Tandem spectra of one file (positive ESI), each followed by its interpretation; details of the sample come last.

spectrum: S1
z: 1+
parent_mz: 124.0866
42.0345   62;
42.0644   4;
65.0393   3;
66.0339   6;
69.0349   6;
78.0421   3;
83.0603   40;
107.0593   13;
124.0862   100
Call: The ion is C6H10N3+. Possibly formed in the source.
Peaks:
124.0862 precursor
107.0593 C6H7N2+
83.0603 C4H7N2+
66.0339 C4H4N+
65.0393 C5H5+
42.0345 C2H4N+

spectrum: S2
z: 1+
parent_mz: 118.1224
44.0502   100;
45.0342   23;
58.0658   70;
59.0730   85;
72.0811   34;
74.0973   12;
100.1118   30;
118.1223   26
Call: Level 3: C6H15NO | [M+H]+ | N,N-Diethylethanolamine or isomer | OCCN(CC)CC. Class: Organic nitrogen compounds > Organonitrogen compounds.
Peaks:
118.1223 precursor
100.1118 C6H14N+
74.0973 C4H12N+
72.0811 C4H10N+
58.0658 C3H8N+
45.0342 C2H5O+
44.0502 C2H6N+

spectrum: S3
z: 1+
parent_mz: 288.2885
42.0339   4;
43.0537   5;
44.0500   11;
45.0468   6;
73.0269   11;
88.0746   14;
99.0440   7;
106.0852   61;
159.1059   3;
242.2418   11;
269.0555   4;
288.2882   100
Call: The ion is C17H38NO2+.
Peaks:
288.2882 precursor
106.0852 C4H12NO2+
88.0746 C4H10NO+
44.0500 C2H6N+
43.0537 C3H7+
42.0339 C2H4N+
Candidates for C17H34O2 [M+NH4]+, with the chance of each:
FA 17:0, CCCCCCCCCCCCCCCCC(=O)O, p=30%
Methyl hexadecanoate, CCCCCCCCCCCCCCCC(=O)OC, p=3%
other, p=67%

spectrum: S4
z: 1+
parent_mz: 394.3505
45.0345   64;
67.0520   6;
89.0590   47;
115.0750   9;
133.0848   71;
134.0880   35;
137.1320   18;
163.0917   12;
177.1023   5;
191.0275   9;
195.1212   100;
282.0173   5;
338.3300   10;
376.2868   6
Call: C21H48NO5+; most likely C21H44O5 as [M+NH4]+. No structure assigned.
Peaks:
195.1212 C8H19O5+
137.1320 C10H17+
115.0750 C6H11O2+
45.0345 C2H5O+
Candidates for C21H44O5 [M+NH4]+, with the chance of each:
2-[2-[2-(2-tridecoxyethoxy)ethoxy]ethoxy]ethanol, CCCCCCCCCCCCCOCCOCCOCCOCCO, p=46%
other, p=54%

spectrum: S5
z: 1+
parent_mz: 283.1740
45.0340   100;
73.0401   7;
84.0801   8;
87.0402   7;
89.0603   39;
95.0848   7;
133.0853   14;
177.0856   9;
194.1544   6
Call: [M+H]+ of C12H26O7: Hexaethylene glycol, OCCOCCOCCOCCOCCOCCO. Class: Organooxygen compounds.
Peaks:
133.0853 C6H13O3+ (piece *CCOCCOCCO)
95.0848 C7H11+
89.0603 C4H9O2+ (piece *CCOCCO)
45.0340 C2H5O+
Candidates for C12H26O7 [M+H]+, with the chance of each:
Hexaethylene glycol, OCCOCCOCCOCCOCCOCCO, p=94%
other, p=6%

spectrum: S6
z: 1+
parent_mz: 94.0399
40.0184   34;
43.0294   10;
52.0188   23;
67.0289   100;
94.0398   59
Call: C4H4N3+; most likely C4H3N3 as [M+H]+. No structure assigned.
Peaks:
94.0398 precursor
67.0289 C3H3N2+
52.0188 C3H2N+
40.0184 C2H2N+
Candidates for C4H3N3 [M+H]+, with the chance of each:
1H-imidazole-5-carbonitrile, N#Cc1cnc[nH]1, p=8%
2-(aminomethylidene)propanedinitrile, N#CC(C#N)=CN, p=7%
other, p=85%

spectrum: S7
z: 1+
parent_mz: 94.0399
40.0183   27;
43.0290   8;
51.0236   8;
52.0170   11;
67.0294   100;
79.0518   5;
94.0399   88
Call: C4H4N3+; most likely C4H3N3 as [M+H]+. No structure assigned.
Peaks:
94.0399 precursor
67.0294 C3H3N2+
52.0170 C3H2N+
40.0183 C2H2N+
Candidates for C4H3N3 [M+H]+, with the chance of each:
1H-imidazole-5-carbonitrile, N#Cc1cnc[nH]1, p=8%
2-(aminomethylidene)propanedinitrile, N#CC(C#N)=CN, p=7%
other, p=85%

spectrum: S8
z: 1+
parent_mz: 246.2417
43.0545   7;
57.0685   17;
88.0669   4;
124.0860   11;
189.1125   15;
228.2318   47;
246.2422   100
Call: The ion is C14H32NO2+.
Peaks:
246.2422 precursor
228.2318 C14H30NO+
43.0545 C3H7+

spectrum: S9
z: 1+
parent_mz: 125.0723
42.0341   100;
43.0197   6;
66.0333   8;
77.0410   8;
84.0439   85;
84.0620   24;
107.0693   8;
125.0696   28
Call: The ion is C6H9N2O+.
Peaks:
125.0696 precursor
84.0439 C4H6NO+
66.0333 C4H4N+
42.0341 C2H4N+

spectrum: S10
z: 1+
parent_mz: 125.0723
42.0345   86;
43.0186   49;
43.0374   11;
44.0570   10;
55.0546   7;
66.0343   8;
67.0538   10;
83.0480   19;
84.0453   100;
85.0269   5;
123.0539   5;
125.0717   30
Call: The ion is C6H9N2O+.
Peaks:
125.0717 precursor
84.0453 C4H6NO+
83.0480 C5H7O+
67.0538 C5H7+
66.0343 C4H4N+
55.0546 C4H7+
43.0186 C2H3O+
42.0345 C2H4N+

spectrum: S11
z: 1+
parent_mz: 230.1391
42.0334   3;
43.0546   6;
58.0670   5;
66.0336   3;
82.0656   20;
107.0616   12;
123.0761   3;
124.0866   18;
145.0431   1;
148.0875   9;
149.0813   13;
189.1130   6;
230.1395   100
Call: The ion is C12H16N5+. Class: Diazines.
Peaks:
230.1395 precursor
189.1130 C10H13N4+
149.0813 C7H9N4+
148.0875 C8H10N3+
124.0866 C6H10N3+
82.0656 C5H8N+
66.0336 C4H4N+
43.0546 C3H7+
42.0334 C2H4N+

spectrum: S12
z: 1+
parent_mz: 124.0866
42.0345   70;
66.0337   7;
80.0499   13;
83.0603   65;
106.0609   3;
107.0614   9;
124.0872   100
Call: The ion is C6H10N3+. Possibly formed in the source.
Peaks:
124.0872 precursor
83.0603 C4H7N2+
80.0499 C5H6N+
66.0337 C4H4N+
42.0345 C2H4N+

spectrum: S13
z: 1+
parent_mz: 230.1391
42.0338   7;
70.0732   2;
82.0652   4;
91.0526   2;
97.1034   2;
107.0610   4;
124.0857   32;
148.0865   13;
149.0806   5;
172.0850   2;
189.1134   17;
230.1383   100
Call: The ion is C12H16N5+. Class: Diazines.
Peaks:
230.1383 precursor
189.1134 C10H13N4+
148.0865 C8H10N3+
124.0857 C6H10N3+
107.0610 C6H7N2+
82.0652 C5H8N+
42.0338 C2H4N+

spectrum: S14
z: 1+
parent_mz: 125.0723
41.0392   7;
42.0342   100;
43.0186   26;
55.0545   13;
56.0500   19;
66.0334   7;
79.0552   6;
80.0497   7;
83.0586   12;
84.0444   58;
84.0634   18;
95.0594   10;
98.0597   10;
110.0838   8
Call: The ion is C6H9N2O+.
Peaks:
98.0597 C5H8NO+
95.0594 C5H7N2+
84.0444 C4H6NO+
80.0497 C5H6N+
66.0334 C4H4N+
56.0500 C3H6N+
55.0545 C4H7+
43.0186 C2H3O+
42.0342 C2H4N+
41.0392 C3H5+

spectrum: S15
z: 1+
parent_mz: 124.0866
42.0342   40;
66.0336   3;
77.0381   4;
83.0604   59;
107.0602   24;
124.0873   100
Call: The ion is C6H10N3+. Possibly formed in the source.
Peaks:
124.0873 precursor
107.0602 C6H7N2+
83.0604 C4H7N2+
66.0336 C4H4N+
42.0342 C2H4N+

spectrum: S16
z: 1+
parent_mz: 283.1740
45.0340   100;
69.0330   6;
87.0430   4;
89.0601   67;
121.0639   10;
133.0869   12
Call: [M+H]+ of C12H26O7: Hexaethylene glycol, OCCOCCOCCOCCOCCOCCO. Class: Organooxygen compounds.
Peaks:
121.0639 C8H9O+
89.0601 C4H9O2+ (piece *CCOCCO)
87.0430 C4H7O2+
69.0330 C4H5O+
45.0340 C2H5O+
Candidates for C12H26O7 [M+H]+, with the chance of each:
Hexaethylene glycol, OCCOCCOCCOCCOCCOCCO, p=94%
other, p=6%

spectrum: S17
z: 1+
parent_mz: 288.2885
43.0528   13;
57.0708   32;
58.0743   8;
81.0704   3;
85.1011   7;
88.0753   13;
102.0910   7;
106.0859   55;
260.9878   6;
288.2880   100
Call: The ion is C17H38NO2+.
Peaks:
288.2880 precursor
85.1011 C6H13+
81.0704 C6H9+
57.0708 C4H9+

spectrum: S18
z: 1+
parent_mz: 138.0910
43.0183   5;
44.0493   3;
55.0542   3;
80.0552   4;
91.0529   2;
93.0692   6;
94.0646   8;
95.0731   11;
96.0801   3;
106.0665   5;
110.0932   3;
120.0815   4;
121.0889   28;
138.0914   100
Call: C8H12NO+; most likely C8H11NO as [M+H]+. No structure assigned.
Peaks:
138.0914 precursor
121.0889 C8H11N+•
120.0815 C8H10N+
96.0801 C6H10N+
94.0646 C6H8N+
93.0692 C7H9+
55.0542 C4H7+
44.0493 C2H6N+
43.0183 C2H3O+

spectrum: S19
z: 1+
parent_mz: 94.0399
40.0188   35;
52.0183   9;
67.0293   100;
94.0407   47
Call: C4H4N3+; most likely C4H3N3 as [M+H]+. No structure assigned.
Peaks:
94.0407 precursor
67.0293 C3H3N2+
52.0183 C3H2N+
40.0188 C2H2N+
Candidates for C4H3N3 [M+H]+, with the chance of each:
1H-imidazole-5-carbonitrile, N#Cc1cnc[nH]1, p=8%
2-(aminomethylidene)propanedinitrile, N#CC(C#N)=CN, p=7%
other, p=85%

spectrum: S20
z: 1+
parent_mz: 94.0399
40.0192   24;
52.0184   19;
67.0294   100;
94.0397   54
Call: C4H4N3+; most likely C4H3N3 as [M+H]+. No structure assigned.
Peaks:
94.0397 precursor
67.0294 C3H3N2+
52.0184 C3H2N+
Candidates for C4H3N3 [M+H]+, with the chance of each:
1H-imidazole-5-carbonitrile, N#Cc1cnc[nH]1, p=8%
2-(aminomethylidene)propanedinitrile, N#CC(C#N)=CN, p=7%
other, p=85%

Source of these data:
Sample origin: Homo sapiens
Acquired on: 6545 Q-TOF LC/MS
Title: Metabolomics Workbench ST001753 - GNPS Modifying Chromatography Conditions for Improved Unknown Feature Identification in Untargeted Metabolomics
